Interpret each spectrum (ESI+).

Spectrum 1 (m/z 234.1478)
strong, over 10%	81.070 [C6H9+ (C8H11NO2 lost)] / 84.081 [C5H10N+ (C9H10O2 lost)] / 93.070 [C7H9+ (C7H11NO2 lost)] / 107.086 [C8H11+ (C6H9NO2 lost)] / 119.086 [C9H11+ (C5H9NO2 lost)] / 121.101 [C9H13+ (C5H7NO2 lost)] / 133.101 [C10H13+ (C4H7NO2 lost)] / 135.117 [C10H15+ (C4H5NO2 lost)] / 175.148 [C13H19+ (CHNO2 lost)] / 188.141 / 191.143 [C13H19O+ (HNCO lost)] / 192.138 [C12H18NO+ (C2H2O lost)] / 217.159 / 234.149 [precursor]
Interpretation: Composition C14H20NO2+; not identified further. Confidence 0.98. Observed at 2.6 min.

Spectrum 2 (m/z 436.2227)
strong, over 10%	70.066 [C4H8N+] / 72.081 [C4H10N+] / 84.081 [C5H10N+] / 86.097 [C5H12N+] / 116.071 [C5H10NO2+] / 146.036 [C9H6O2+•] / 265.085 / 291.065 [C18H11O4+ (C7H19N3 lost)] / 348.123 [C21H18NO4+ (C4H12N2 lost)] / 419.197 [C25H27N2O4+ (NH3 lost)] / 436.223 [precursor]
weak, up to 10%	145.029 [C9H5O2+] / 216.100 / 390.689
Interpretation: Likely formula C25H29N3O4 ([M+H]+, ion C25H30N3O4+). Confidence 0.93. Observed at 3.1 min.
Possible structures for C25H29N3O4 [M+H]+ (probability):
- 22% Cadabicine, O=C1C=Cc2ccc(O)c(c2)Oc2ccc(cc2)C=CC(=O)NCCCNCCCCN1
- 6% O=C1C=Cc2ccc(cc2)Oc2cc(ccc2O)C=CC(=O)NCCCNCCCCN1 (in silico)
- 72% none of these

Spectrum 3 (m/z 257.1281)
strong, over 10%	84.081 [C5H10N+ (C10H7NO2 lost)] / 140.068 / 146.060 [C9H8NO+ (C6H9NO lost)] / 257.128 [precursor]
weak, up to 10%	52.938 / 93.976 / 133.031 / 164.071 [C9H10NO2+ (C6H7N lost)] / 231.090
Interpretation: Composition C15H17N2O2+; not identified further. Confidence 1.00. Observed at 3.4 min.

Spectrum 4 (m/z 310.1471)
strong, over 10%	100.022 [C4H6NS+] / 146.027 [C5H8NO2S+ (C11H16O lost)] / 310.147 [precursor]
weak, up to 10%	70.066 / 84.081 [C5H10N+] / 105.001 [C3H5O2S+] / 130.087 / 278.178
Interpretation: Formula only (level 4): C16H23NO3S, [M+H]+. Observed at 1.9 min.

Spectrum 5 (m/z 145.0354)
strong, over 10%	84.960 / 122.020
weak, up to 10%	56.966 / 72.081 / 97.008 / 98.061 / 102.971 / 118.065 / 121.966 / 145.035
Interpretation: Unknown. Observed at 1.1 min.

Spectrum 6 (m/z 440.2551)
strong, over 10%	72.081 [C4H10N+] / 84.081 [C5H10N+] / 147.044 [C9H7O2+] / 206.117 [C12H16NO2+] / 223.144 [C12H19N2O2+] / 277.191 [C16H25N2O2+ (C9H9NO2 lost)] / 294.217 / 440.255 [precursor]
weak, up to 10%	70.066 [C4H8N+] / 86.097 [C5H12N+] / 107.049 [C7H7O+] / 116.071 [C5H10NO2+] / 205.134 [C12H17N2O+] / 218.117 [C13H16NO2+]
Interpretation: Likely formula C25H33N3O4 ([M+H]+, ion C25H34N3O4+). Confidence 0.98. Observed at 2.9 min.
Possible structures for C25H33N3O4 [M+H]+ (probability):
- 10% O=C(C=Cc1ccc(O)cc1)NCCCCNCCCNC(=O)CCc1ccc(O)cc1 (in silico)
- 8% NCCCCN(CCCNC(=O)CCc1ccc(O)cc1)C(=O)C=Cc1ccc(O)cc1 (in silico)
- 82% none of these

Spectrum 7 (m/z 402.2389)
strong, over 10%	84.081 [C5H10N+] / 107.049 [C7H7O+] / 134.096 [C9H12N+] / 161.107 [C10H13N2+] / 162.091 [C10H12NO+] / 206.118 [C12H16NO2+ (C10H16N2O2 lost)] / 219.149 [C13H19N2O+ (C9H13NO3 lost)] / 366.217 [C22H28N3O2+ (2 H2O lost)] / 384.229 [C22H30N3O3+ (H2O lost)] / 385.214 [C22H29N2O4+ (NH3 lost)] / 402.241 [precursor]
weak, up to 10%	70.066 [C4H8N+] / 85.077 [C4H9N2+] / 86.097 [C5H12N+]
Interpretation: C22H32N3O4+ fits the precursor and fragments; [M+H]+ of C22H31N3O4. Structure not assigned. Observed at 2.9 min.

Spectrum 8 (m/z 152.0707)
strong, over 10%	84.082 / 96.081 [C6H10N+ (C2O2 lost)] / 107.049 [C7H7O+ (CH3NO lost)] / 110.036 [C6H6O2+•] / 110.061 [C6H8NO+ (C2H2O lost)] / 111.044 [C6H7O2+ (C2H3N lost)] / 111.969 / 120.063 / 124.076 [C7H10NO+ (CO lost)] / 125.060 [C7H9O2+ (HCN lost)] / 129.979 / 134.060 [C8H8NO+ (H2O lost)] / 135.092 / 152.071 [precursor]
Interpretation: Composition C8H10NO2+; not identified further. Confidence 0.99. Observed at 0.8 min.

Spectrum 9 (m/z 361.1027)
strong, over 10%	70.066 [C4H8N+] / 72.082 [C4H10N+] / 84.081 [C5H10N+] / 86.097 / 130.065 [C9H8N+] / 133.065 [C9H9O+] / 188.071 [C11H10NO2+ (C6H7NO5 lost)] / 240.087 [C11H14NO5+ (C6H3NO2 lost)] / 279.076 [C16H11N2O3+ (CH6O4 lost)] / 307.071 [C17H11N2O4+ (3 H2O lost)] / 343.093 [C17H15N2O6+ (H2O lost)]
weak, up to 10%	150.092 [C9H12NO+] / 170.061 [C11H8NO+ (C6H9NO6 lost)] / 299.099
Interpretation: Formula only (level 4): C17H16N2O7, [M+H]+. Observed at 3.2 min.

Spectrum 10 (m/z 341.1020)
strong, over 10%	237.091 [C16H13O2+ (C3H4O4 lost)] / 265.086 [C17H13O3+ (C2H4O3 lost)] / 266.090 / 291.065 [C18H11O4+ (CH6O2 lost)] / 297.112 [C18H17O4+ (CO2 lost)] / 323.091 [C19H15O5+ (H2O lost)]
weak, up to 10%	84.081 / 205.065 [C15H9O+ (C4H8O5 lost)] / 234.066 / 247.075 [C17H11O2+ (C2H6O4 lost)] / 250.062 / 253.188 / 282.089 / 310.209
Interpretation: Likely formula C19H16O6 ([M+H]+, ion C19H17O6+). Confidence 0.96. Observed at 3.1 min.

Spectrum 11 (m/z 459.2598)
strong, over 10%	70.066 [C4H8N+] / 84.081 [C5H10N+] / 86.097 [C5H12N+] / 116.071 [C5H10NO2+] / 130.086 [C6H12NO2+] / 255.064 [C13H9N3O3+•] / 272.176 [C16H22N3O+ (C8H13NO4 lost)] / 300.171 [C17H22N3O2+ (C7H13NO3 lost)] / 344.197 [C19H26N3O3+ (C5H9NO2 lost)] / 459.260 [precursor]
weak, up to 10%	51.980 / 120.081 [C8H10N+] / 124.837 / 187.145 [C9H19N2O2+]
Interpretation: Composition C24H35N4O5+; not identified further. Another ion of the same compound would help confirm this. Confidence 0.96. Observed at 3.2 min.

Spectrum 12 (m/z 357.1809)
strong, over 10%	74.024 [C2H4NO2+] / 84.081 [C5H10N+] / 86.097 [C5H12N+] / 96.045 [C5H6NO+] / 103.054 [C8H7+] / 105.070 [C8H9+] / 130.086 [C6H12NO2+] / 216.139 [C14H18NO+ (C6H7NO3 lost)] / 357.181 [precursor]
weak, up to 10%	69.070 [C5H9+] / 70.066 [C4H8N+] / 112.076 [C6H10NO+] / 116.070 [C5H10NO2+] / 131.049 [C9H7O+]
Interpretation: Level 4: C20H24N2O4 | [M+H]+. Observed at 3.2 min.

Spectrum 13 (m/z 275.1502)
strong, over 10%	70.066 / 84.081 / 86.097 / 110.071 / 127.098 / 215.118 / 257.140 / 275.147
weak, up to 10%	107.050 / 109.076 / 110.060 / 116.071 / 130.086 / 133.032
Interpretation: Unassigned. Observed at 0.7 min.

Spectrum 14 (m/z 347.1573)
strong, over 10%	70.066 [C4H8N+] / 84.081 [C5H10N+] / 116.071 [C5H10NO2+] / 329.147 [C16H22N2NaO4+ (H2O lost)] / 347.158 [precursor]
weak, up to 10%	72.081 [C4H10N+] / 82.066 [C5H8N+] / 86.097 [C5H12N+] / 101.060 [C5H9O2+] / 120.081 [C8H10N+] / 130.087 [C6H12NO2+] / 149.059 [C9H9O2+ (C7H15N2NaO3 lost)] / 223.064 / 247.106 [C11H16N2NaO3+ (C5H8O2 lost)]
Interpretation: Composition C16H24N2NaO5+; not identified further. Another ion of the same compound would help confirm this. Confidence 0.92. Observed at 2.4 min.

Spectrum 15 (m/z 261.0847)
strong, over 10%	84.081 [C5H10N+ (C6H4NNaO4 lost)] / 261.084 [precursor]
weak, up to 10%	70.029 [C3H4NO+ (C8H10NNaO3 lost)] / 70.066 [C4H8N+ (C7H6NNaO4 lost)] / 86.097 [C5H12N+ (C6H2NNaO4 lost)] / 106.990 / 110.072 / 120.081 [C8H10N+ (C3H4NNaO4 lost)] / 160.076 [C10H10NO+ (CH4NNaO3 lost)] / 186.092 / 209.771 / 210.007 / 234.124 / 256.266
Interpretation: Composition C11H14N2NaO4+; not identified further. Another ion of the same compound would help confirm this. Confidence 0.93. Observed at 2.3 min.

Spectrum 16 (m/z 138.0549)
strong, over 10%	94.066 [C6H8N+ (CO2 lost)] / 108.045 [C6H6NO+ (CH2O lost)] / 138.055 [precursor]
weak, up to 10%	55.935 / 72.938 / 93.058 [C6H7N+•] / 95.050 [C6H7O+ (HNCO lost)] / 96.045 [C5H6NO+ (C2H2O lost)] / 110.060 [C6H8NO+ (CO lost)] / 113.964 / 114.971 / 120.045 [C7H6NO+ (H2O lost)] / 128.951 / 131.974
Interpretation: Composition C7H8NO2+; not identified further. Confidence 1.00. Observed at 0.7 min.

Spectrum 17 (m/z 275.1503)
strong, over 10%	84.081 [C5H10N+ (C9H9N3O2 lost)] / 257.140 [C14H17N4O+ (H2O lost)] / 275.150 [precursor]
weak, up to 10%	68.999 / 133.031 / 176.107 [C11H14NO+ (C3H5N3O lost)]
Interpretation: C14H19N4O2+ fits the precursor and fragments; [M+H]+ of C14H18N4O2. Structure not assigned. Observed at 1.4 min.

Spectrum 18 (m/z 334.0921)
strong, over 10%	70.066 [C4H8N+] / 72.081 [C4H10N+] / 82.066 [C5H8N+] / 84.081 [C5H10N+] / 86.097 / 127.039 [C6H7O3+] / 128.070 [C6H10NO2+] / 130.087 / 162.055 [C9H8NO2+ (C7H8O5 lost)] / 190.049 [C10H8NO3+ (C6H8O4 lost)] / 208.060 [C10H10NO4+ (C6H6O3 lost)] / 234.123 / 287.139 / 288.087 [C15H14NO5+ (CH2O2 lost)]
Interpretation: Ion C16H16NO7+; neutral C16H15NO7, RDBE 10; structure open. Observed at 2.3 min.

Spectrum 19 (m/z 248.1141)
strong, over 10%	86.097 / 230.103 [C11H12N5O+ (H2O lost)] / 248.114 [precursor]
weak, up to 10%	70.029 [C3H4NO+ (C8H10N4O lost)] / 70.066 [C4H8N+ (C7H6N4O2 lost)] / 84.081 [C5H10N+ (C6H4N4O2 lost)] / 112.087 [C5H10N3+ (C6H4N2O2 lost)] / 116.071 [C5H10NO2+ (C6H4N4 lost)] / 132.102 / 201.123 / 202.086 [C10H10N4O+•] / 215.080 [C10H9N5O+•] / 217.095 / 231.110
Interpretation: Level 4: C11H13N5O2 | [M+H]+. Observed at 0.7 min.

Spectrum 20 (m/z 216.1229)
strong, over 10%	96.045 [C5H6NO+ (C5H12O3 lost)] / 121.065 [C8H9O+ (C2H9NO3 lost)] / 138.091 [C8H12NO+ (C2H6O3 lost)] / 198.112 [C10H16NO3+ (H2O lost)]
weak, up to 10%	70.066 [C4H8N+ (C6H10O4 lost)] / 84.081 [C5H10N+ (C5H8O4 lost)] / 93.070 / 114.038 / 122.068 / 152.108 [C9H14NO+ (CH2O2 + H2O lost)] / 169.061 / 170.081 [C8H12NO3+ (C2H6O lost)] / 198.076 / 216.123 [precursor]
Interpretation: Likely formula C10H17NO4 ([M+H]+, ion C10H18NO4+). Confidence 0.83. Observed at 0.6 min.

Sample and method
Species: Rattus norvegicus
Acquired on: Q Exactive
This injection: extract: methanol-water methanol-water (1:1); time: time point 1; treatment: prebiotic diet (GOS and polydextrose); latitude and longitude as deposited: 42.06 N, 87.67 W; material: feces; method: C18 reverse phase, positive mode, Q Exactive; strain: Sprague Dawley
Project: ONR Primary - Stool and Plasma
Tags: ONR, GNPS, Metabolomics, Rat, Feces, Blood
